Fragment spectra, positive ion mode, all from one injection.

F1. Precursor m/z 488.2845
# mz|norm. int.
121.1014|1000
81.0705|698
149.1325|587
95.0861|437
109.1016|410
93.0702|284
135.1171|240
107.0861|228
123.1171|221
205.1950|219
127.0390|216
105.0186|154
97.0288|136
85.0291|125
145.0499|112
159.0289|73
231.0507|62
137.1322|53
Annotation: Ion C24H42NO9+, likely [M+NH4]+ of C24H38O9; structure open. Confidence 0.99. Elutes at 311 s.
Peaks: 231.0507 C9H11O7+; 205.1950 C15H25+; 159.0289 C6H7O5+; 149.1325 C11H17+; 145.0499 C6H9O4+; 137.1322 C10H17+; 135.1171 C10H15+; 127.0390 C6H7O3+; 123.1171 C9H15+; 121.1014 C9H13+; 109.1016 C8H13+; 107.0861 C8H11+; 105.0186 C3H5O4+; 97.0288 C5H5O2+; 95.0861 C7H11+; 93.0702 C7H9+; 85.0291 C4H5O2+; 81.0705 C6H9+
Structure candidates for C24H38O9 [M+NH4]+, most likely first: CC(C)=CCCC(C)=CCCC(C)=CCOC1OC(COC(=O)CC(=O)O)C(O)C(O)C1O (in silico), p=0.11; C=CC(C)(CCC=C(C)CCC=C(C)C)OC1OC(COC(=O)CC(=O)O)C(O)C(O)C1O (in silico), p=0.04; something else, p=0.85

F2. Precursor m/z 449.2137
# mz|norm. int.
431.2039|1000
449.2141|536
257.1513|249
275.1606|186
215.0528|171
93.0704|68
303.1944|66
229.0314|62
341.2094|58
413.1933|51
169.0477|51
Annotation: Ion C22H34NaO8+, likely [M+Na]+ of C22H34O8; structure open. Confidence 0.90. Elutes at 311 s.
Peaks: 449.2141 precursor; 431.2039 C22H32NaO7+ (H2O lost); 341.2094 C20H30NaO3+ (C2H4O5 lost); 303.1944 C17H28NaO3+ (C5H6O5 lost); 257.1513 C15H22NaO2+ (C7H12O6 lost); 215.0528 C7H12NaO6+; 169.0477 C6H10NaO4+; 93.0704 C7H9+

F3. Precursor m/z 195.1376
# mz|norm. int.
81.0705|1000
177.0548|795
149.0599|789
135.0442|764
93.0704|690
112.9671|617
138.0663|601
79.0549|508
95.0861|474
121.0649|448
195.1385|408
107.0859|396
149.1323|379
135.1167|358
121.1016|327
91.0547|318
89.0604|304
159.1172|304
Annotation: The ion is C12H19O2+. Confidence 0.98. Elutes at 318 s.
Peaks: 195.1385 precursor; 159.1172 C12H15+ (2 H2O lost); 149.1323 C11H17+ (CH2O2 lost); 135.1167 C10H15+ (C2H4O2 lost); 121.1016 C9H13+ (C3H6O2 lost); 121.0649 C8H9O+ (C4H10O lost); 107.0859 C8H11+ (C4H8O2 lost); 95.0861 C7H11+ (C5H8O2 lost); 93.0704 C7H9+ (C5H10O2 lost); 91.0547 C7H7+ (C5H12O2 lost); 81.0705 C6H9+ (C6H10O2 lost); 79.0549 C6H7+ (C6H12O2 lost)

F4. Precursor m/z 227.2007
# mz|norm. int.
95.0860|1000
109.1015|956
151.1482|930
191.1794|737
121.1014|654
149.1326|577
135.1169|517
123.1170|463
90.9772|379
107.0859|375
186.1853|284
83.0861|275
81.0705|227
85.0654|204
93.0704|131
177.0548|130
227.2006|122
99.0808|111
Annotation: The ion is C14H27O2+. Confidence 1.00. Elutes at 328 s.
Peaks: 227.2006 precursor; 191.1794 C14H23+ (2 H2O lost); 151.1482 C11H19+ (C3H8O2 lost); 149.1326 C11H17+ (C3H10O2 lost); 123.1170 C9H15+ (C5H12O2 lost); 121.1014 C9H13+ (C5H14O2 lost); 109.1015 C8H13+ (C6H14O2 lost); 107.0859 C8H11+ (C6H16O2 lost); 99.0808 C6H11O+ (C8H16O lost); 95.0860 C7H11+ (C7H16O2 lost); 93.0704 C7H9+ (C7H18O2 lost); 85.0654 C5H9O+ (C9H18O lost); 83.0861 C6H11+ (C8H16O2 lost); 81.0705 C6H9+ (C8H18O2 lost)

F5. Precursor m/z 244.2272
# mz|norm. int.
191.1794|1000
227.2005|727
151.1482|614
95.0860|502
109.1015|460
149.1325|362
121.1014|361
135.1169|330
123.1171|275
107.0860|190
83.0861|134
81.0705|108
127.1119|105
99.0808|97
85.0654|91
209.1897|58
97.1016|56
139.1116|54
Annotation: The ion is C14H30NO2+. Confidence 1.00. Elutes at 328 s.
Peaks: 227.2005 C14H27O2+ (NH3 lost); 209.1897 C14H25O+ (H2O + NH3 lost); 191.1794 C14H23+ (2 H2O + NH3 lost); 151.1482 C11H19+ (C3H11NO2 lost); 149.1325 C11H17+ (C3H13NO2 lost); 127.1119 C8H15O+ (C6H15NO lost); 123.1171 C9H15+ (C5H15NO2 lost); 121.1014 C9H13+ (C5H17NO2 lost); 109.1015 C8H13+ (C6H17NO2 lost); 107.0860 C8H11+ (C6H19NO2 lost); 99.0808 C6H11O+ (C8H19NO lost); 97.1016 C7H13+ (C7H17NO2 lost); 95.0860 C7H11+ (C7H19NO2 lost); 85.0654 C5H9O+ (C9H21NO lost); 83.0861 C6H11+ (C8H19NO2 lost); 81.0705 C6H9+ (C8H21NO2 lost)

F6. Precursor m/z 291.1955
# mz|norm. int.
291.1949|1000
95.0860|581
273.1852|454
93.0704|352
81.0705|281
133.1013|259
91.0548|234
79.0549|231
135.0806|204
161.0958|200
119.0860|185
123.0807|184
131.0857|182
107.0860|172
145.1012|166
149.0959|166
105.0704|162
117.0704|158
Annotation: Level 3: related to the [M+H]+ ion of 8-[3-oxo-2-[(E)-pent-2-enyl]cyclopenten-1-yl]octanoic acid, CCC=CCC1=C(CCCCCCCC(=O)O)CCC1=O, with -H2 (-2.0157 Da). (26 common, 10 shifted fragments) Likely C18H26O3, observed as [M+H]+. Most simply two fewer hydrogens (one more ring or double bond), position undetermined. Treat the relationship as a lead only. Elutes at 339 s.
Peaks: 291.1949 precursor; 273.1852 C18H25O2+ (H2O lost); 161.0958 C11H13O+ (C7H14O2 lost); 149.0959 C10H13O+ (C8H14O2 lost); 145.1012 C11H13+ (C7H14O3 lost); 135.0806 C9H11O+ (C9H16O2 lost); 133.1013 C10H13+ (C8H14O3 lost); 131.0857 C10H11+ (C8H16O3 lost); 123.0807 C8H11O+ (C10H16O2 lost); 119.0860 C9H11+ (C9H16O3 lost); 117.0704 C9H9+ (C9H18O3 lost); 107.0860 C8H11+ (C10H16O3 lost); 105.0704 C8H9+ (C10H18O3 lost); 95.0860 C7H11+ (C11H16O3 lost); 93.0704 C7H9+ (C11H18O3 lost); 91.0548 C7H7+; 81.0705 C6H9+; 79.0549 C6H7+

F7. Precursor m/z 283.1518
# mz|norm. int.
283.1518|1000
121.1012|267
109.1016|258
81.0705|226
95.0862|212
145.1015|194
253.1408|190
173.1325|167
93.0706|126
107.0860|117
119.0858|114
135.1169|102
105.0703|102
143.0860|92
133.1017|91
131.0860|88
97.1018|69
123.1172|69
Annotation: The ion is C13H24NaO5+. This ion alone may not settle the call. Confidence 0.96. Elutes at 342 s.
Peaks: 283.1518 precursor; 253.1408 C12H22NaO4+ (CH2O lost); 145.1015 C11H13+ (C2H11NaO5 lost); 143.0860 C11H11+ (C2H13NaO5 lost); 135.1169 C10H15+ (C3H9NaO5 lost); 133.1017 C10H13+ (C3H11NaO5 lost); 131.0860 C10H11+ (C3H13NaO5 lost); 123.1172 C9H15+ (C4H9NaO5 lost); 121.1012 C9H13+ (C4H11NaO5 lost); 119.0858 C9H11+ (C4H13NaO5 lost); 109.1016 C8H13+ (C5H11NaO5 lost); 107.0860 C8H11+ (C5H13NaO5 lost); 105.0703 C8H9+ (C5H15NaO5 lost); 97.1018 C7H13+ (C6H11NaO5 lost); 95.0862 C7H11+ (C6H13NaO5 lost); 93.0706 C7H9+ (C6H15NaO5 lost); 81.0705 C6H9+

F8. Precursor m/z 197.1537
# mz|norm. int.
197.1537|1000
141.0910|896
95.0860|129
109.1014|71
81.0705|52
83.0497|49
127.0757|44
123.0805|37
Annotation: The ion is C12H21O2+. Confidence 1.00. Elutes at 343 s.
Peaks: 197.1537 precursor; 141.0910 C8H13O2+ (C4H8 lost); 127.0757 C7H11O2+ (C5H10 lost); 123.0805 C8H11O+ (C4H10O lost); 109.1014 C8H13+ (C4H8O2 lost); 95.0860 C7H11+ (C5H10O2 lost); 83.0497 C5H7O+ (C7H14O lost); 81.0705 C6H9+ (C6H12O2 lost)

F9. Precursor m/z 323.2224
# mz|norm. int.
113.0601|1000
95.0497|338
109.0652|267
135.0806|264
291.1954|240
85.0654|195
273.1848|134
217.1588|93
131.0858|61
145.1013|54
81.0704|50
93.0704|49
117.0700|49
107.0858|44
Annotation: The ion is C19H31O4+. Confidence 0.99. Elutes at 344 s.
Peaks: 291.1954 C18H27O3+ (CH4O lost); 273.1848 C18H25O2+ (CH6O2 lost); 217.1588 C15H21O+ (C4H10O3 lost); 145.1013 C11H13+ (C8H18O4 lost); 135.0806 C9H11O+ (C10H20O3 lost); 131.0858 C10H11+ (C9H20O4 lost); 117.0700 C9H9+; 113.0601 C6H9O2+; 109.0652 C7H9O+; 107.0858 C8H11+; 95.0497 C6H7O+; 93.0704 C7H9+; 85.0654 C5H9O+; 81.0704 C6H9+

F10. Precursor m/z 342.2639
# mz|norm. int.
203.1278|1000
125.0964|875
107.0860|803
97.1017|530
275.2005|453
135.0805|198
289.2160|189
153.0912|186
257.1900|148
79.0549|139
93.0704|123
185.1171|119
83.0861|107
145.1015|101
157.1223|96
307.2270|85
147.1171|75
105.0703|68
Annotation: The ion is C19H36NO4+. Confidence 0.98. Elutes at 345 s.
Peaks: 307.2270 C19H31O3+ (H2O + NH3 lost); 289.2160 C19H29O2+ (2 H2O + NH3 lost); 275.2005 C18H27O2+ (CH9NO2 lost); 257.1900 C18H25O+ (CH11NO3 lost); 203.1278 C10H19O4+ (C9H17N lost); 185.1171 C10H17O3+ (C9H19NO lost); 157.1223 C9H17O2+ (C10H19NO2 lost); 153.0912 C9H13O2+ (C10H23NO2 lost); 147.1171 C11H15+ (C8H21NO4 lost); 145.1015 C11H13+ (C8H23NO4 lost); 135.0805 C9H11O+; 125.0964 C8H13O+; 107.0860 C8H11+; 105.0703 C8H9+; 97.1017 C7H13+; 93.0704 C7H9+; 83.0861 C6H11+; 79.0549 C6H7+

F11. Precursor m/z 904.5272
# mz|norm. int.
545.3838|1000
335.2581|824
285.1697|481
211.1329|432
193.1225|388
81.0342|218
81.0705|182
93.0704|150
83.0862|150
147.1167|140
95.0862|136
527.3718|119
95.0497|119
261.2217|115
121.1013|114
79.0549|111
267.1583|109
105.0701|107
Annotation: Ion C45H78NO17+, likely [M+NH4]+ of C45H74O17; structure open. Confidence 0.96. Elutes at 347 s.
Peaks: 545.3838 C33H53O6+; 335.2581 C21H35O3+; 285.1697 C15H25O5+; 261.2217 C18H29O+; 211.1329 C12H19O3+; 193.1225 C12H17O2+; 147.1167 C11H15+; 121.1013 C9H13+; 105.0701 C8H9+; 95.0862 C7H11+; 95.0497 C6H7O+; 93.0704 C7H9+; 83.0862 C6H11+; 81.0705 C6H9+; 81.0342 C5H5O+; 79.0549 C6H7+

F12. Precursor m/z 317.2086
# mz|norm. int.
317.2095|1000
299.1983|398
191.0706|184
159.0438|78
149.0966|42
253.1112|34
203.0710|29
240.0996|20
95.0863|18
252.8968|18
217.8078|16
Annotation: The ion is C18H30NaO3+. This ion alone may not settle the call. Confidence 0.98. Elutes at 348 s.
Peaks: 317.2095 precursor; 299.1983 C18H28NaO2+ (H2O lost); 149.0966 C10H13O+ (C8H17NaO2 lost); 95.0863 C7H11+

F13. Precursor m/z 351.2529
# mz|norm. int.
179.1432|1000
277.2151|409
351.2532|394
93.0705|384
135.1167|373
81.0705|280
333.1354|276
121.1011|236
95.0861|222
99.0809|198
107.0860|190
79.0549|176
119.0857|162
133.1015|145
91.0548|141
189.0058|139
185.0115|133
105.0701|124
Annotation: The ion is C21H35O4+. Confidence 1.00. Elutes at 348 s.
Peaks: 351.2532 precursor; 179.1432 C12H19O+ (C9H16O3 lost); 135.1167 C10H15+; 133.1015 C10H13+; 121.1011 C9H13+; 119.0857 C9H11+; 107.0860 C8H11+; 105.0701 C8H9+; 99.0809 C6H11O+; 95.0861 C7H11+; 93.0705 C7H9+; 91.0548 C7H7+; 81.0705 C6H9+; 79.0549 C6H7+

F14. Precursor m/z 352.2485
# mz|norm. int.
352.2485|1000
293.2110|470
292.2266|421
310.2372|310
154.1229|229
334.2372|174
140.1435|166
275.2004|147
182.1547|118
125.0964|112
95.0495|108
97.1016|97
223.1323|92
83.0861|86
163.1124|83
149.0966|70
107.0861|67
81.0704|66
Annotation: The ion is C20H34NO4+. Confidence 0.99. Elutes at 352 s.
Peaks: 352.2485 precursor; 293.2110 C18H29O3+ (C2H5NO lost); 275.2004 C18H27O2+ (C2H7NO2 lost); 182.1547 C11H20NO+ (C9H14O3 lost); 163.1124 C11H15O+ (C9H19NO3 lost); 154.1229 C9H16NO+ (C11H18O3 lost); 149.0966 C10H13O+; 140.1435 C9H18N+; 125.0964 C8H13O+; 107.0861 C8H11+; 97.1016 C7H13+; 95.0495 C6H7O+; 83.0861 C6H11+; 81.0704 C6H9+

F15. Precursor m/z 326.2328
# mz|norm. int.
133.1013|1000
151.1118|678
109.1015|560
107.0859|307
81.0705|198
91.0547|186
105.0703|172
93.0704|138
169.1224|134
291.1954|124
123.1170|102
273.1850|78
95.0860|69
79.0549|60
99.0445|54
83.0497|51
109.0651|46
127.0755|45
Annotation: The ion is C18H32NO4+. Confidence 1.00. Elutes at 354 s.
Peaks: 291.1954 C18H27O3+ (H2O + NH3 lost); 273.1850 C18H25O2+ (2 H2O + NH3 lost); 169.1224 C10H17O2+ (C8H15NO2 lost); 151.1118 C10H15O+ (C8H17NO3 lost); 133.1013 C10H13+ (C8H19NO4 lost); 127.0755 C7H11O2+ (C11H21NO2 lost); 123.1170 C9H15+; 109.1015 C8H13+; 109.0651 C7H9O+; 107.0859 C8H11+; 105.0703 C8H9+; 99.0445 C5H7O2+; 95.0860 C7H11+; 93.0704 C7H9+; 91.0547 C7H7+; 83.0497 C5H7O+; 81.0705 C6H9+; 79.0549 C6H7+

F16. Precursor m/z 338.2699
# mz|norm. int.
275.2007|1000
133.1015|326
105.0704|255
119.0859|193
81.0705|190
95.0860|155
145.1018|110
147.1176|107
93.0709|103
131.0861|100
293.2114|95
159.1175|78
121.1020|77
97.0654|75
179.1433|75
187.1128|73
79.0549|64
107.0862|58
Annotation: The ion is C20H36NO3+. Confidence 1.00. Elutes at 361 s.
Peaks: 293.2114 C18H29O3+ (C2H7N lost); 275.2007 C18H27O2+ (C2H9NO lost); 179.1433 C12H19O+ (C8H17NO2 lost); 159.1175 C12H15+ (C8H21NO3 lost); 147.1176 C11H15+ (C9H21NO3 lost); 145.1018 C11H13+ (C9H23NO3 lost); 133.1015 C10H13+; 131.0861 C10H11+; 121.1020 C9H13+; 119.0859 C9H11+; 107.0862 C8H11+; 105.0704 C8H9+; 97.0654 C6H9O+; 95.0860 C7H11+; 93.0709 C7H9+; 81.0705 C6H9+; 79.0549 C6H7+

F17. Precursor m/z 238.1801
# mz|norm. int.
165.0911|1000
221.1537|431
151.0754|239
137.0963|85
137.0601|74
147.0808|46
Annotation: The ion is C14H24NO2+. Confidence 1.00. Elutes at 366 s.
Peaks: 221.1537 C14H21O2+ (NH3 lost); 165.0911 C10H13O2+ (C4H11N lost); 151.0754 C9H11O2+ (C5H13N lost); 137.0963 C9H13O+ (C5H11NO lost); 137.0601 C8H9O2+ (C6H15N lost)

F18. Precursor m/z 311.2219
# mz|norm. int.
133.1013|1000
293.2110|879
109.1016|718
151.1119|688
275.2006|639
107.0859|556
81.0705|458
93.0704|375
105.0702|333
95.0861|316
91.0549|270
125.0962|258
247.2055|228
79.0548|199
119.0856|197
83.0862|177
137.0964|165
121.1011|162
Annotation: The ion is C18H31O4+. Confidence 1.00. Elutes at 375 s.
Peaks: 293.2110 C18H29O3+ (H2O lost); 275.2006 C18H27O2+ (2 H2O lost); 247.2055 C17H27O+ (CH2O2 + H2O lost); 151.1119 C10H15O+ (C8H16O3 lost); 137.0964 C9H13O+ (C9H18O3 lost); 133.1013 C10H13+ (C8H18O4 lost); 125.0962 C8H13O+ (C10H18O3 lost); 121.1011 C9H13+ (C9H18O4 lost); 119.0856 C9H11+ (C9H20O4 lost); 109.1016 C8H13+; 107.0859 C8H11+; 105.0702 C8H9+; 95.0861 C7H11+; 93.0704 C7H9+; 91.0549 C7H7+; 83.0862 C6H11+; 81.0705 C6H9+; 79.0548 C6H7+

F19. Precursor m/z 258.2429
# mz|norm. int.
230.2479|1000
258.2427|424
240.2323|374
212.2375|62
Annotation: Ion C15H32NO2+, likely [M+H]+ of C15H31NO2; structure open. Confidence 0.94. Elutes at 376 s.
Peaks: 258.2427 precursor; 240.2323 C15H30NO+ (H2O lost); 230.2479 C14H32NO+ (CO lost); 212.2375 C14H30N+ (CH2O2 lost)

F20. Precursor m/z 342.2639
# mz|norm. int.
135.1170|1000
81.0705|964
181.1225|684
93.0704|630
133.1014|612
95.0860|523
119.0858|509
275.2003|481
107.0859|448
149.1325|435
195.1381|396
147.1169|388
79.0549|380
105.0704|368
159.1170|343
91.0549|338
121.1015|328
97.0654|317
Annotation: Ion C19H36NO4+, likely [M+NH4]+ of C19H32O4; structure open. Confidence 0.97. Elutes at 377 s.
Peaks: 275.2003 C18H27O2+ (CH9NO2 lost); 195.1381 C12H19O2+ (C7H17NO2 lost); 181.1225 C11H17O2+ (C8H19NO2 lost); 159.1170 C12H15+ (C7H21NO4 lost); 149.1325 C11H17+ (C8H19NO4 lost); 147.1169 C11H15+ (C8H21NO4 lost); 135.1170 C10H15+; 133.1014 C10H13+; 121.1015 C9H13+; 119.0858 C9H11+; 107.0859 C8H11+; 105.0704 C8H9+; 97.0654 C6H9O+; 95.0860 C7H11+; 93.0704 C7H9+; 91.0549 C7H7+; 81.0705 C6H9+; 79.0549 C6H7+

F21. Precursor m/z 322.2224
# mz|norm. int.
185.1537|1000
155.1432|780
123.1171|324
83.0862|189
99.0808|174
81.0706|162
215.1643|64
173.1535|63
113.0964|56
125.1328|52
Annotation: Ion C15H32NO6+, likely [M+NH4]+ of C15H28O6; structure open. Confidence 0.98. Elutes at 379 s.
Peaks: 215.1643 C12H23O3+ (C3H9NO3 lost); 185.1537 C11H21O2+ (C4H11NO4 lost); 173.1535 C10H21O2+ (C5H11NO4 lost); 155.1432 C10H19O+ (C5H13NO5 lost); 125.1328 C9H17+ (C6H15NO6 lost); 123.1171 C9H15+ (C6H17NO6 lost); 113.0964 C7H13O+; 99.0808 C6H11O+; 83.0862 C6H11+; 81.0706 C6H9+
Structure candidates for C15H28O6 [M+NH4]+, most likely first: 9-(acetyloxymethoxy)nonoxymethyl acetate, CC(=O)OCOCCCCCCCCCOCOC(C)=O, p=0.16; something else, p=0.84

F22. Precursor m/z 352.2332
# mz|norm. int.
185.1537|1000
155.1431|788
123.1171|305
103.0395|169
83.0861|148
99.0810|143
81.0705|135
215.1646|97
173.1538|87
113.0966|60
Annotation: Ion C16H34NO7+, likely [M+NH4]+ of C16H30O7; structure open. Confidence 0.99. Elutes at 383 s.
Peaks: 215.1646 C12H23O3+ (C4H11NO4 lost); 185.1537 C11H21O2+ (C5H13NO5 lost); 173.1538 C10H21O2+ (C6H13NO5 lost); 155.1431 C10H19O+ (C6H15NO6 lost); 123.1171 C9H15+; 113.0966 C7H13O+; 103.0395 C4H7O3+; 99.0810 C6H11O+; 83.0861 C6H11+; 81.0705 C6H9+

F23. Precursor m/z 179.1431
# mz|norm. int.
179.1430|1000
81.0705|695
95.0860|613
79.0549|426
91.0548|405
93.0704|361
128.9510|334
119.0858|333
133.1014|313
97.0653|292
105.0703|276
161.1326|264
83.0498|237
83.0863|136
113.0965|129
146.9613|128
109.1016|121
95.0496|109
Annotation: The ion is C12H19O+. Confidence 1.00. Elutes at 384 s.
Peaks: 179.1430 precursor; 161.1326 C12H17+ (H2O lost); 133.1014 C10H13+ (C2H6O lost); 119.0858 C9H11+ (C3H8O lost); 113.0965 C7H13O+ (C5H6 lost); 109.1016 C8H13+ (C4H6O lost); 105.0703 C8H9+ (C4H10O lost); 97.0653 C6H9O+ (C6H10 lost); 95.0860 C7H11+ (C5H8O lost); 95.0496 C6H7O+ (C6H12 lost); 93.0704 C7H9+ (C5H10O lost); 91.0548 C7H7+ (C5H12O lost); 83.0863 C6H11+ (C6H8O lost); 83.0498 C5H7O+ (C7H12 lost); 81.0705 C6H9+ (C6H10O lost); 79.0549 C6H7+ (C6H12O lost)

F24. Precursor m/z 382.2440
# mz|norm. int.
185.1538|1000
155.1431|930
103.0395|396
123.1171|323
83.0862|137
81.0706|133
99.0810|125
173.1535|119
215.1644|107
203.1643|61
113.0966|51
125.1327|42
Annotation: Ion C17H36NO8+, likely [M+NH4]+ of C17H32O8; structure open. Confidence 0.96. Elutes at 385 s.
Peaks: 215.1644 C12H23O3+ (C5H13NO5 lost); 203.1643 C11H23O3+ (C6H13NO5 lost); 185.1538 C11H21O2+ (C6H15NO6 lost); 173.1535 C10H21O2+; 155.1431 C10H19O+; 125.1327 C9H17+; 123.1171 C9H15+; 113.0966 C7H13O+; 103.0395 C4H7O3+; 99.0810 C6H11O+; 83.0862 C6H11+; 81.0706 C6H9+

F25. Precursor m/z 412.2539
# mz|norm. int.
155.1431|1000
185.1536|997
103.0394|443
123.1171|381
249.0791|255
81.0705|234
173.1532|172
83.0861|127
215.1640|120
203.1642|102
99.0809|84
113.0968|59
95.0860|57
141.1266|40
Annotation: Ion C18H38NO9+, likely [M+NH4]+ of C18H34O9; structure open. Confidence 0.96. Elutes at 389 s.
Peaks: 215.1640 C12H23O3+ (C6H15NO6 lost); 203.1642 C11H23O3+; 185.1536 C11H21O2+; 173.1532 C10H21O2+; 155.1431 C10H19O+; 123.1171 C9H15+; 113.0968 C7H13O+; 103.0394 C4H7O3+; 99.0809 C6H11O+; 95.0860 C7H11+; 83.0861 C6H11+; 81.0705 C6H9+

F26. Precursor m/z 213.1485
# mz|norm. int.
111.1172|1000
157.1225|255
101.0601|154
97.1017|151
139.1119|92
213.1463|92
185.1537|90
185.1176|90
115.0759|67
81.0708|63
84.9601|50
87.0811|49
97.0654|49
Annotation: The ion is C12H21O3+. Confidence 1.00. Elutes at 390 s.
Peaks: 185.1537 C11H21O2+ (CO lost); 185.1176 C10H17O3+ (C2H4 lost); 157.1225 C9H17O2+ (C3H4O lost); 139.1119 C9H15O+ (C3H6O2 lost); 115.0759 C6H11O2+ (C6H10O lost); 111.1172 C8H15+ (C4H6O3 lost); 101.0601 C5H9O2+ (C7H12O lost); 97.1017 C7H13+ (C5H8O3 lost); 97.0654 C6H9O+ (C6H12O2 lost); 87.0811 C5H11O+ (C7H10O2 lost); 81.0708 C6H9+ (C6H12O3 lost)

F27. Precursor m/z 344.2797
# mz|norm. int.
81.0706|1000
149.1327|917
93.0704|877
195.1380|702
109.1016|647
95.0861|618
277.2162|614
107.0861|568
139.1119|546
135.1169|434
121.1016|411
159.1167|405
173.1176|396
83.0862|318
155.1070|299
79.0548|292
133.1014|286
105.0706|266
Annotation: Ion C19H38NO4+, likely [M+NH4]+ of C19H34O4; structure open. Confidence 0.96. Elutes at 400 s.
Peaks: 277.2162 C18H29O2+ (CH9NO2 lost); 173.1176 C9H17O3+ (C10H21NO lost); 159.1167 C12H15+ (C7H23NO4 lost); 155.1070 C9H15O2+ (C10H23NO2 lost); 149.1327 C11H17+ (C8H21NO4 lost); 139.1119 C9H15O+; 135.1169 C10H15+; 133.1014 C10H13+; 121.1016 C9H13+; 109.1016 C8H13+; 107.0861 C8H11+; 105.0706 C8H9+; 95.0861 C7H11+; 93.0704 C7H9+; 83.0862 C6H11+; 81.0706 C6H9+; 79.0548 C6H7+

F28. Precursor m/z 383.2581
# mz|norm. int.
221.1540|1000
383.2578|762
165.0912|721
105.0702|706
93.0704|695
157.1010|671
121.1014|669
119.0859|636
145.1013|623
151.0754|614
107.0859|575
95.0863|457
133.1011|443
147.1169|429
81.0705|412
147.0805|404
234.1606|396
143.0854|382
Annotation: The ion is C25H35O3+. Confidence 1.00. Elutes at 409 s.
Peaks: 383.2578 precursor; 221.1540 C14H21O2+ (C11H14O lost); 165.0912 C10H13O2+; 157.1010 C12H13+; 151.0754 C9H11O2+; 147.1169 C11H15+; 147.0805 C10H11O+; 145.1013 C11H13+; 143.0854 C11H11+; 133.1011 C10H13+; 121.1014 C9H13+; 119.0859 C9H11+; 107.0859 C8H11+; 105.0702 C8H9+; 95.0863 C7H11+; 93.0704 C7H9+; 81.0705 C6H9+

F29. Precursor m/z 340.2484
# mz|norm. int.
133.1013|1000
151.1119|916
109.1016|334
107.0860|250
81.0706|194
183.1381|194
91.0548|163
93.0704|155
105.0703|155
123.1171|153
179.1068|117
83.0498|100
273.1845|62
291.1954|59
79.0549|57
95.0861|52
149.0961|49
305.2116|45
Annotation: The ion is C19H34NO4+. Confidence 1.00. Elutes at 436 s.
Peaks: 305.2116 C19H29O3+ (H2O + NH3 lost); 291.1954 C18H27O3+ (CH7NO lost); 183.1381 C11H19O2+ (C8H15NO2 lost); 179.1068 C11H15O2+ (C8H19NO2 lost); 151.1119 C10H15O+ (C9H19NO3 lost); 149.0961 C10H13O+ (C9H21NO3 lost); 133.1013 C10H13+; 123.1171 C9H15+; 109.1016 C8H13+; 107.0860 C8H11+; 105.0703 C8H9+; 95.0861 C7H11+; 93.0704 C7H9+; 91.0548 C7H7+; 83.0498 C5H7O+; 81.0706 C6H9+; 79.0549 C6H7+

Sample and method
Organism or sample type: Stachytarpheta cayennensis
Mass spectrometer: Q Exactive
Preparation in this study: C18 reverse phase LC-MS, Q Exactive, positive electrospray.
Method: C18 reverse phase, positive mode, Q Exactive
Extract: methanol-water (4:1)
Material: plant
Latitude and longitude as deposited: 21.64 N, 158.06 W
Project: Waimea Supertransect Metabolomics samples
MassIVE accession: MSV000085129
